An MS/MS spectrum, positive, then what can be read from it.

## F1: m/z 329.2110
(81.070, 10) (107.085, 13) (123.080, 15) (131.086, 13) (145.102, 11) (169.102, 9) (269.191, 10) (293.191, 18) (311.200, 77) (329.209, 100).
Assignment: Ion formula C21H29O3+; adduct and structure open. (p = 0.98). It comes off at 3.0 min.
Peaks:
- 81.070 C6H9+
- 107.085 C8H11+
- 123.080 C8H11O+
- 131.086 C10H11+ loss of C11H18O3
- 145.102 C11H13+ loss of C10H16O3
- 169.102 C13H13+ loss of C8H16O3
- 293.191 C21H25O+ loss of 2 H2O
- 311.200 C21H27O2+ loss of H2O
- 329.209 C21H29O3+ (precursor)

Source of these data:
Source: Rattus norvegicus
Mass spectrometer: Q Exactive
Study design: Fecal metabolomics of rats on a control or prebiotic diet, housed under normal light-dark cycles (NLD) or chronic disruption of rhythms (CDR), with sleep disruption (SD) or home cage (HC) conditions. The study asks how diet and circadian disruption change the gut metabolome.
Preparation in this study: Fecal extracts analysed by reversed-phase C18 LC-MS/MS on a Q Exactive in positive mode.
Run details: material: feces; treatment: control diet; setting: chronic disruption of rhythms
Title: ONR Primary - Rat - fecal
Accession: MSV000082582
